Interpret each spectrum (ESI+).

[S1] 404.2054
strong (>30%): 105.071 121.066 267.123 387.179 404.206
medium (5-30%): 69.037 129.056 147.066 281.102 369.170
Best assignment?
C22H30NO6+; most likely C22H26O6 as [M+NH4]+. No structure assigned. RT = 29 s.
Chance of each structure for C22H26O6 [M+NH4]+: Cc1ccc(C2OC3COC(c4ccc(C)cc4)OC3C(C(O)CO)O2)cc1, p=0.47; Cc1cccc(C2OC3COC(c4cccc(C)c4)OC3C(C(O)CO)O2)c1, p=0.06; Cc1ccccc1C1OC2COC(c3ccccc3C)OC2C(C(O)CO)O1, p=0.05; Cc1ccc(C2OCC(C3OC(c4ccc(C)cc4)OC3C(O)CO)O2)cc1, p=0.04; other, p=0.38
Assigned peaks: 105.071 C8H9+; 121.066 C8H9O+; 129.056 C6H9O3+; 147.066 C6H11O4+; 267.123 C14H19O5+ (loss of C8H11NO); 281.102 C14H17O6+ (loss of C8H13N); 369.170 C22H25O5+ (loss of H2O + NH3); 387.179 C22H27O6+ (loss of NH3); 404.206 C22H30NO6+ precursor

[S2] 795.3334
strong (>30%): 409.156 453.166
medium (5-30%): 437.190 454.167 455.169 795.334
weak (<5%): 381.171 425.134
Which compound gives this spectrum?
Composition C44H52NaO12+; not identified further. RT = 33 s.
Chance of each structure for C22H26O6 [2M+Na]+: eudesmin, COc1ccc(C2OCC3C(c4ccc(OC)c(OC)c4)OCC23)cc1OC, p=0.10; (+)Gomisin-M2, COc1cc2c(c(OC)c1OC)-c1c(cc3c(c1O)OCO3)CC(C)C(C)C2, p=0.04; Schisanhenol B, COc1cc2c(c(O)c1OC)-c1c(cc3c(c1OC)OCO3)CC(C)C(C)C2, p=0.03; other, p=0.83

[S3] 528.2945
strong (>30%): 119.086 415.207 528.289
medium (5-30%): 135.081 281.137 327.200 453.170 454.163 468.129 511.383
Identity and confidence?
Unassigned. RT = 37 s

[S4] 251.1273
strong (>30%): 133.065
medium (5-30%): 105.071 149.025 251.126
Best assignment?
Tentative composition C14H19O4+. Likely class: Benzene and substituted derivatives. RT = 53 s.
Assigned peaks: 105.071 C8H9+ (loss of C6H10O4); 133.065 C9H9O+ (loss of C5H10O3); 251.126 C14H19O4+ precursor

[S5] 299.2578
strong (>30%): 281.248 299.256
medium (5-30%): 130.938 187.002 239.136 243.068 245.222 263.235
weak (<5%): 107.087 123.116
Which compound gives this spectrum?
C18H35O3+; most likely C18H34O3 as [M+H]+. No structure assigned. Likely class: Fatty Acyls. RT = 54 s.
Chance of each structure for C18H34O3 [M+H]+: 10-Oxooctadecanoic acid, CCCCCCCCC(=O)CCCCCCCCC(=O)O, p=0.16; FA 18:1+1O, CCCCCCCCC1OC1CCCCCCCC(=O)O, p=0.07; 9-Oxooctadecanoic acid, CCCCCCCCCC(=O)CCCCCCCC(=O)O, p=0.04; 8-oxo-octadecanoic acid, CCCCCCCCCCC(=O)CCCCCCC(=O)O, p=0.04; other, p=0.69
Assigned peaks: 123.116 C9H15+ (loss of C9H20O3); 263.235 C18H31O+ (loss of 2 H2O); 281.248 C18H33O2+ (loss of H2O); 299.256 C18H35O3+ precursor

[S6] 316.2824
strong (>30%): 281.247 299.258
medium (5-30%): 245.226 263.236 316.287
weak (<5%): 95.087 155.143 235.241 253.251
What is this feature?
C18H38NO3+; most likely C18H34O3 as [M+NH4]+. No structure assigned. Likely class: Fatty Acyls. RT = 65 s.
Chance of each structure for C18H34O3 [M+NH4]+: 10-Oxooctadecanoic acid, CCCCCCCCC(=O)CCCCCCCCC(=O)O, p=0.19; FA 18:1+1O, CCCCCCCCC1OC1CCCCCCCC(=O)O, p=0.13; 9-Oxooctadecanoic acid, CCCCCCCCCC(=O)CCCCCCCC(=O)O, p=0.10; 8-oxo-octadecanoic acid, CCCCCCCCCCC(=O)CCCCCCC(=O)O, p=0.03; 12-Oxooctadecanoic acid, CCCCCCC(=O)CCCCCCCCCCC(=O)O, p=0.03; other, p=0.52
Assigned peaks: 155.143 C10H19O+ (loss of C8H19NO2); 235.241 C17H31+ (loss of CH7NO3); 245.226 C18H29+ (loss of H9NO3); 253.251 C17H33O+ (loss of CH5NO2); 263.236 C18H31O+ (loss of 2 H2O + NH3); 281.247 C18H33O2+ (loss of H2O + NH3); 299.258 C18H35O3+ (loss of NH3); 316.287 C18H38NO3+ precursor

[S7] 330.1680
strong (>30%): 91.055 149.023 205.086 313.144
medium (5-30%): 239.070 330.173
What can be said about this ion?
Benzyl butyl phthalate, CCCCOC(=O)c1ccccc1C(=O)OCc1ccccc1 or a close isomer (C19H20O4, [M+NH4]+). Likely class: Benzene and substituted derivatives. RT = 65 s.
Chance of each structure for C19H20O4 [M+NH4]+: Benzyl butyl phthalate, CCCCOC(=O)c1ccccc1C(=O)OCc1ccccc1, p=0.99; other, p=0.01
Assigned peaks: 91.055 C7H7+; 149.023 C8H5O3+ (loss of C11H19NO); 205.086 C12H13O3+ (loss of C7H11NO); 313.144 C19H21O4+ (loss of NH3); 330.173 C19H24NO4+ precursor

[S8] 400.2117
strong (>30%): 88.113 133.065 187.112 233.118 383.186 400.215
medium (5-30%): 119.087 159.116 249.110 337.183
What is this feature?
C23H30NO5+; most likely C23H26O5 as [M+NH4]+. No structure assigned. RT = 65 s.
Assigned peaks: 133.065 C9H9O+; 159.116 C12H15+; 187.112 C13H15O+; 233.118 C14H17O3+ (loss of C9H13NO2); 249.110 C14H17O4+ (loss of C9H13NO); 383.186 C23H27O5+ (loss of NH3); 400.215 C23H30NO5+ precursor

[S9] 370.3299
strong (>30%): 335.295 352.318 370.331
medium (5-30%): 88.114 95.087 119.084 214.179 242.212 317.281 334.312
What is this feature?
C22H44NO3+; most likely C22H43NO3 as [M+H]+. No structure assigned. RT = 74 s.
Assigned peaks: 119.084 C9H11+; 214.179 C12H24NO2+ (loss of C10H20O); 242.212 C14H28NO2+ (loss of C8H16O); 317.281 C22H37O+ (loss of 2 H2O + NH3); 334.312 C22H40NO+ (loss of 2 H2O); 335.295 C22H39O2+ (loss of H2O + NH3); 352.318 C22H42NO2+ (loss of H2O); 370.331 C22H44NO3+ precursor

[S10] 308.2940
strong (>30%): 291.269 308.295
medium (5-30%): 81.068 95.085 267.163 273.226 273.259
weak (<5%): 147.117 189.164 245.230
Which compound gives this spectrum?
Composition C20H38NO+; not identified further. RT = 82 s.
Assigned peaks: 81.068 C6H9+; 95.085 C7H11+; 147.117 C11H15+ (loss of C9H23NO); 273.259 C20H33+ (loss of H2O + NH3); 291.269 C20H35O+ (loss of NH3); 308.295 C20H38NO+ precursor

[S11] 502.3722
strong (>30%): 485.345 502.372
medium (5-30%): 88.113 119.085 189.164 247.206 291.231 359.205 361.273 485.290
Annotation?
Composition C27H52NO7+; not identified further. RT = 85 s.
Assigned peaks: 119.085 C9H11+; 189.164 C14H21+; 247.206 C17H27O+; 359.205 C18H31O7+ (loss of C9H21N); 485.345 C27H49O7+ (loss of NH3); 502.372 C27H52NO7+ precursor

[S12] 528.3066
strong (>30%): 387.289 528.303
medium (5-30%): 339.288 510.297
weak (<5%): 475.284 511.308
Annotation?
Fragments are those of a lysophosphatidylethanolamine. Mass fits LPE 22:5, C27H46NO7P, as [M+H]+. RT = 86 s.
Assigned peaks: 339.288 C21H39O3+ (loss of C6H8NO4P); 387.289 C25H39O3+ (loss of C2H8NO4P); 475.284 C24H44O7P+ (loss of C3H3N); 510.297 C27H45NO6P+ (loss of H2O); 528.303 C27H47NO7P+ precursor

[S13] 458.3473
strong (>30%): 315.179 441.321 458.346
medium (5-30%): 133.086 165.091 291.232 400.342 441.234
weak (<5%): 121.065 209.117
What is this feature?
Composition C25H48NO6+; not identified further. Likely class: Benzene and substituted derivatives. RT = 88 s.
Assigned peaks: 121.065 C8H9O+; 165.091 C10H13O2+; 209.117 C12H17O3+; 315.179 C16H27O6+ (loss of C9H21N); 400.342 C23H46NO4+ (loss of C2H2O2); 441.321 C25H45O6+ (loss of NH3); 458.346 C25H48NO6+ precursor

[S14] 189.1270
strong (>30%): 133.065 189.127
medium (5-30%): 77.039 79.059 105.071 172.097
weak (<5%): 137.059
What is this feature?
Composition C13H17O+; not identified further. RT = 89 s.
Chance of each structure for C13H16O [M+H]+: 1-(4-ethylphenyl)-3-methylbut-2-en-1-one, CCc1ccc(C(=O)C=C(C)C)cc1, p=0.12; other, p=0.88
Assigned peaks: 77.039 C6H5+ (loss of C7H12O); 105.071 C8H9+ (loss of C5H8O); 133.065 C9H9O+ (loss of C4H8); 189.127 C13H17O+ precursor

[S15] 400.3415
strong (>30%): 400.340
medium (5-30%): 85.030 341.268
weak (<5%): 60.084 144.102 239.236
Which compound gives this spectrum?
Lipid CAR 16:0 (C23H46NO4, [M]+), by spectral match. Branching and the place of the chain on the backbone are not determined. Belongs to acylcarnitine. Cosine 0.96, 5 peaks. Possibly an in-source product of S13. RT = 90 s.
Assigned peaks: 144.102 C7H14NO2+; 239.236 C16H31O+ (loss of C7H15NO3); 341.268 C20H37O4+ (loss of C3H9N); 400.340 C23H46NO4+ precursor

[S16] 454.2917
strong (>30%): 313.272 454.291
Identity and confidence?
Fragments are those of a lysophosphatidylethanolamine. Mass fits LPE 16:0, C21H44NO7P, as [M+H]+. The spectrum gives chain length, not branching or attachment site. RT = 91 s.
Assigned peaks: 313.272 C19H37O3+ (loss of C2H8NO4P); 454.291 C21H45NO7P+ precursor

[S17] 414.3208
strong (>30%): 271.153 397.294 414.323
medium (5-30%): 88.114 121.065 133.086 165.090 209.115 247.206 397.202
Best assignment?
C23H44NO5+; most likely C23H40O5 as [M+NH4]+. No structure assigned. RT = 92 s.
Chance of each structure for C23H40O5 [M+NH4]+: CCCCCCC(C)(C)c1ccc(OCCOCCOCCOCCO)cc1, p=0.31; nonoxynol 4, CCCCCCCCCc1ccc(OCCOCCOCCOCCO)cc1, p=0.18; CC(C)CCCCCCc1ccc(OCCOCCOCCOCCO)cc1, p=0.05; CCCCCC(C)(CC)c1ccc(OCCOCCOCCOCCO)cc1, p=0.03; other, p=0.43
Assigned peaks: 121.065 C8H9O+; 165.090 C10H13O2+; 271.153 C14H23O5+ (loss of C9H21N); 397.294 C23H41O5+ (loss of NH3); 414.323 C23H44NO5+ precursor

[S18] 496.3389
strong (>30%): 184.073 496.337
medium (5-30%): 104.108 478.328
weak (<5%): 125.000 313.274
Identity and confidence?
[M+H]+ of LPC 16:0, C24H50NO7P (rule-based lipid annotation). RT = 93 s.
Assigned peaks: 104.108 C5H14NO+; 125.000 C2H6O4P+; 184.073 C5H15NO4P+; 313.274 C19H37O3+ (loss of C5H14NO4P); 478.328 C24H49NO6P+ (loss of H2O); 496.337 C24H51NO7P+ precursor

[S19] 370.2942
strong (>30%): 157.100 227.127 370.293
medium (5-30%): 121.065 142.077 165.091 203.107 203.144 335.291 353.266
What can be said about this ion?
Tentative composition C21H40NO4+. RT = 95 s.
Chance of each structure for C21H36O4 [M+NH4]+: 2-[2-[2-(4-nonylphenoxy)ethoxy]ethoxy]ethanol, CCCCCCCCCc1ccc(OCCOCCOCCO)cc1, p=0.21; CCCCCCC(C)(C)c1ccc(OCCOCCOCCO)cc1, p=0.04; other, p=0.75
Assigned peaks: 121.065 C8H9O+; 157.100 C12H13+; 165.091 C10H13O2+; 203.107 C13H15O2+ (loss of C8H25NO2); 203.144 C14H19O+ (loss of C7H21NO3); 227.127 C12H19O4+ (loss of C9H21N); 353.266 C21H37O4+ (loss of NH3); 370.293 C21H40NO4+ precursor

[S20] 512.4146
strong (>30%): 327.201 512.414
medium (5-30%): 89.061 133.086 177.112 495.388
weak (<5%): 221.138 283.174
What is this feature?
C26H58NO8+; most likely C26H54O8 as [M+NH4]+. No structure assigned. Likely class: Organooxygen compounds. RT = 95 s.
Chance of each structure for C26H54O8 [M+NH4]+: Dodecylheptaglycol, CCCCCCCCCCCCOCCOCCOCCOCCOCCOCCOCCO, p=0.18; CCCCCCCCCCC(C)OCCOCCOCCOCCOCCOCCOCCO (in silico), p=0.07; CCCCCCCC(CCCC)OCCOCCOCCOCCOCCOCCOCCO, p=0.06; other, p=0.69
Assigned peaks: 89.061 C4H9O2+; 133.086 C6H13O3+; 177.112 C8H17O4+; 221.138 C10H21O5+; 283.174 C12H27O7+; 327.201 C14H31O8+ (loss of C12H27N); 495.388 C26H55O8+ (loss of NH3); 512.414 C26H58NO8+ precursor

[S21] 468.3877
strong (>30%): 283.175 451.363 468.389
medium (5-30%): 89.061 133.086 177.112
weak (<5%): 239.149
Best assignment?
C24H54NO7+; most likely C24H50O7 as [M+NH4]+. No structure assigned. Likely class: Organooxygen compounds. RT = 98 s.
Chance of each structure for C24H50O7 [M+NH4]+: Hexaethylene glycol monododecyl ether, CCCCCCCCCCCCOCCOCCOCCOCCOCCOCCO, p=0.45; CCCCCCCCCCC(C)OCCOCCOCCOCCOCCOCCO (in silico), p=0.04; CCCCCCCC(CCCC)OCCOCCOCCOCCOCCOCCO, p=0.03; other, p=0.48
Assigned peaks: 239.149 C10H23O6+; 283.175 C12H27O7+ (loss of C12H27N); 451.363 C24H51O7+ (loss of NH3); 468.389 C24H54NO7+ precursor

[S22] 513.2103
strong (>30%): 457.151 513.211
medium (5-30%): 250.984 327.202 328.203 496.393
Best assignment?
Unassigned. RT = 104 s

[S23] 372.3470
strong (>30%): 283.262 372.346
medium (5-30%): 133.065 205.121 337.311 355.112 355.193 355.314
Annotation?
Composition C22H46NO3+; not identified further. RT = 105 s.
Chance of each structure for C22H46NO3 [M]+: 2-hexadecanoyloxyethyl-(2-hydroxyethyl)-dimethylazanium, CCCCCCCCCCCCCCCC(=O)OCC[N+](C)(C)CCO, p=0.30; other, p=0.70
Assigned peaks: 283.262 C18H35O2+ (loss of C4H11NO); 337.311 C22H41O2+ (loss of H2O + NH3); 372.346 C22H46NO3+ precursor

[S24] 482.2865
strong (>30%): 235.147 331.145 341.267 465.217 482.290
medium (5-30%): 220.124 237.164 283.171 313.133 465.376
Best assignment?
Composition C22H45NO8P+; not identified further. Likely class: Glycerophospholipids. RT = 106 s.
Assigned peaks: 237.164 C18H21+; 341.267 C20H37O4+ (loss of C2H8NO4P); 482.290 C22H45NO8P+ precursor

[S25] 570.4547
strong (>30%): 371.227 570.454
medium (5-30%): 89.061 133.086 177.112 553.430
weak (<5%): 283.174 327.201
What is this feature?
C29H64NO9+; most likely C29H60O9 as [M+NH4]+. No structure assigned. Likely class: Organooxygen compounds. RT = 109 s.
Chance of each structure for C29H60O9 [M+NH4]+: CCCCCCCCCCCC(C)OCCOCCOCCOCCOCCOCCOCCOCCO, p=0.23; CCCCCCCCCCCCCOCCOCCOCCOCCOCCOCCOCCOCCO, p=0.06; CCCCCCC(CCCCCC)OCCOCCOCCOCCOCCOCCOCCOCCO (in silico), p=0.03; other, p=0.68
Assigned peaks: 133.086 C6H13O3+; 177.112 C8H17O4+; 283.174 C12H27O7+; 327.201 C14H31O8+; 371.227 C16H35O9+ (loss of C13H29N); 553.430 C29H61O9+ (loss of NH3); 570.454 C29H64NO9+ precursor

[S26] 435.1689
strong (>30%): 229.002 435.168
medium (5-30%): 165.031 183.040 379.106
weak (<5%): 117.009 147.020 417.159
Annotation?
C19H33O7P2+; most likely C19H32O7P2 as [M+H]+. No structure assigned. Likely class: Benzene and substituted derivatives. RT = 111 s.
Chance of each structure for C19H32O7P2 [M+H]+: CC(C)(C)c1ccc(OP2OCC(CO)(COP(O)O)CO2)c(C(C)(C)C)c1 (in silico), p=0.20; other, p=0.80
Assigned peaks: 147.020 C5H8O3P+; 165.031 C5H10O4P+; 229.002 C5H11O6P2+; 379.106 C15H25O7P2+ (loss of C4H8); 417.159 C19H31O6P2+ (loss of H2O); 435.168 C19H33O7P2+ precursor

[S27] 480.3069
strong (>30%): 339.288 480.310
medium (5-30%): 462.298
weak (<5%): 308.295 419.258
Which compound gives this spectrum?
Level 3: LPE 18:1 | C23H46NO7P | [M+H]+. RT = 113 s.
Assigned peaks: 308.295 C20H38NO+ (loss of C3H9O6P); 339.288 C21H39O3+ (loss of C2H8NO4P); 419.258 C21H40O6P+ (loss of C2H7NO); 462.298 C23H45NO6P+ (loss of H2O); 480.310 C23H47NO7P+ precursor

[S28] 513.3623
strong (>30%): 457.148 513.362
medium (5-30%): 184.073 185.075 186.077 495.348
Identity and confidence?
Unassigned. RT = 113 s

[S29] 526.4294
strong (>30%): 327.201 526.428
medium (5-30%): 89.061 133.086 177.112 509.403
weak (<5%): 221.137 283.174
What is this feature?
Composition C27H60NO8+; not identified further. Likely class: Organooxygen compounds. RT = 113 s.
Assigned peaks: 283.174 C12H27O7+; 327.201 C14H31O8+ (loss of C13H29N); 509.403 C27H57O8+ (loss of NH3); 526.428 C27H60NO8+ precursor

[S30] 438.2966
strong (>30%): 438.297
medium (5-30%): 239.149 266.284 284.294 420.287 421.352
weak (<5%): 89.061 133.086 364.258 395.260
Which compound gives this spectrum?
Level 3: C21H44NO6P | [M+H]+ | LPE O-16:1 or isomer. Belongs to ether lysophosphatidylethanolamine. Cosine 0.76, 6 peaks. RT = 116 s.
Assigned peaks: 266.284 C18H36N+ (loss of C3H9O6P); 284.294 C18H38NO+ (loss of C3H7O5P); 364.258 C18H39NO4P+ (loss of C3H6O2); 420.287 C21H43NO5P+ (loss of H2O); 438.297 C21H45NO6P+ precursor

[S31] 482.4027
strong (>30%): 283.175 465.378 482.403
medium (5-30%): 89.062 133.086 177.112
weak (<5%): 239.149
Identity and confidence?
C25H56NO7+; most likely C25H52O7 as [M+NH4]+. No structure assigned. Likely class: Organooxygen compounds. RT = 119 s.
Chance of each structure for C25H52O7 [M+NH4]+: CCCCCCCCCCCCCOCCOCCOCCOCCOCCOCCO, p=0.22; CCCCCCCCCCCC(C)OCCOCCOCCOCCOCCOCCO (in silico), p=0.10; other, p=0.68
Assigned peaks: 239.149 C10H23O6+; 283.175 C12H27O7+ (loss of C13H29N); 465.378 C25H53O7+ (loss of NH3); 482.403 C25H56NO7+ precursor

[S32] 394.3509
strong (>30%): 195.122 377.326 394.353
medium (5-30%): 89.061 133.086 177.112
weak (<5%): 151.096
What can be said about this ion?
C21H48NO5+; most likely C21H44O5 as [M+NH4]+. No structure assigned. Likely class: Organooxygen compounds. RT = 125 s.
Chance of each structure for C21H44O5 [M+NH4]+: 2-[2-[2-(2-tridecoxyethoxy)ethoxy]ethoxy]ethanol, CCCCCCCCCCCCCOCCOCCOCCOCCO, p=0.26; 2-[2-[2-[2-(11-methyldodecoxy)ethoxy]ethoxy]ethoxy]ethanol, CC(C)CCCCCCCCCCOCCOCCOCCOCCO, p=0.03; other, p=0.71
Assigned peaks: 151.096 C6H15O4+; 195.122 C8H19O5+ (loss of C13H29N); 377.326 C21H45O5+ (loss of NH3); 394.353 C21H48NO5+ precursor

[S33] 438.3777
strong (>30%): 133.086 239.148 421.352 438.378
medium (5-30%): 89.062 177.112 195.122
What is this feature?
C23H52NO6+; most likely C23H48O6 as [M+NH4]+. No structure assigned. Likely class: Organooxygen compounds. RT = 126 s.
Chance of each structure for C23H48O6 [M+NH4]+: 2-[2-[2-[2-(2-tridecoxyethoxy)ethoxy]ethoxy]ethoxy]ethanol, CCCCCCCCCCCCCOCCOCCOCCOCCOCCO, p=0.20; CCCCCCCCCCCC(C)OCCOCCOCCOCCOCCO (in silico), p=0.08; CC(C)CC(C)CCCC(C)CCOCCOCCOCCOCCOCCO, p=0.03; other, p=0.69
Assigned peaks: 195.122 C8H19O5+; 239.148 C10H23O6+ (loss of C13H29N); 421.352 C23H49O6+ (loss of NH3); 438.378 C23H52NO6+ precursor

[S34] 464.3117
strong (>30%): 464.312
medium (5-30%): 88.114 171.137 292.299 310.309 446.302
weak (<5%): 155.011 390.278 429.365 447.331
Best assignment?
[M+H]+ of LPE O-18:2, C23H46NO6P. RT = 126 s.
Assigned peaks: 171.137 C10H19O2+; 292.299 C20H38N+ (loss of C3H9O6P); 310.309 C20H40NO+ (loss of C3H7O5P); 390.278 C20H41NO4P+ (loss of C3H6O2); 446.302 C23H45NO5P+ (loss of H2O); 464.312 C23H47NO6P+ precursor

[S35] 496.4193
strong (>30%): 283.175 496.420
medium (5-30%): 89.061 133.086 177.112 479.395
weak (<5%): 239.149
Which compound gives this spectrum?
C26H58NO7+; most likely C26H54O7 as [M+NH4]+. No structure assigned. Likely class: Organooxygen compounds. RT = 144 s.
Chance of each structure for C26H54O7 [M+NH4]+: 3,6,9,12,15,18-Hexaoxadotriacontan-1-ol, CCCCCCCCCCCCCCOCCOCCOCCOCCOCCOCCO, p=0.30; CCCCCCCCCCCCC(C)OCCOCCOCCOCCOCCOCCO (in silico), p=0.07; other, p=0.63
Assigned peaks: 239.149 C10H23O6+; 283.175 C12H27O7+; 479.395 C26H55O7+ (loss of NH3); 496.420 C26H58NO7+ precursor

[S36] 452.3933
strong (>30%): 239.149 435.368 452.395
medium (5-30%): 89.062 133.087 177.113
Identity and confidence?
C24H54NO6+; most likely C24H50O6 as [M+NH4]+. No structure assigned. Likely class: Organooxygen compounds. RT = 149 s.
Chance of each structure for C24H50O6 [M+NH4]+: CCCCCCCCCCCCCCOCCOCCOCCOCCOCCO, p=0.43; CCCCCCCCCCCCC(C)OCCOCCOCCOCCOCCO (in silico), p=0.05; other, p=0.52
Assigned peaks: 239.149 C10H23O6+; 435.368 C24H51O6+ (loss of NH3); 452.395 C24H54NO6+ precursor

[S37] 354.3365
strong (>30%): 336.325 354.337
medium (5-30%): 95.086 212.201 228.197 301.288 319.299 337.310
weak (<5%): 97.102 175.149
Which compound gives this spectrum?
Composition C22H44NO2+; not identified further. RT = 151 s.
Assigned peaks: 95.086 C7H11+; 97.102 C7H13+; 175.149 C13H19+ (loss of C9H25NO2); 212.201 C13H26NO+ (loss of C9H18O); 228.197 C13H26NO2+ (loss of C9H18); 301.288 C22H37+ (loss of 2 H2O + NH3); 319.299 C22H39O+ (loss of H2O + NH3); 336.325 C22H42NO+ (loss of H2O); 337.310 C22H41O2+ (loss of NH3); 354.337 C22H44NO2+ precursor

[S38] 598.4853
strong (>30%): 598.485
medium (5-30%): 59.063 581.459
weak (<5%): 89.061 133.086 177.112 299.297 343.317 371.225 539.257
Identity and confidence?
C31H68NO9+; most likely C31H64O9 as [M+NH4]+. No structure assigned. Likely class: Organooxygen compounds. RT = 171 s.
Chance of each structure for C31H64O9 [M+NH4]+: CCCCCCCCCCCCCCCOCCOCCOCCOCCOCCOCCOCCOCCO, p=0.49; CC(C)CCCC(C)CCCC(C)CCOCCOCCOCCOCCOCCOCCOCCOCCO, p=0.05; other, p=0.46
Assigned peaks: 371.225 C16H35O9+; 581.459 C31H65O9+ (loss of NH3); 598.485 C31H68NO9+ precursor

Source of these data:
Run type: pooled QC
Dataset: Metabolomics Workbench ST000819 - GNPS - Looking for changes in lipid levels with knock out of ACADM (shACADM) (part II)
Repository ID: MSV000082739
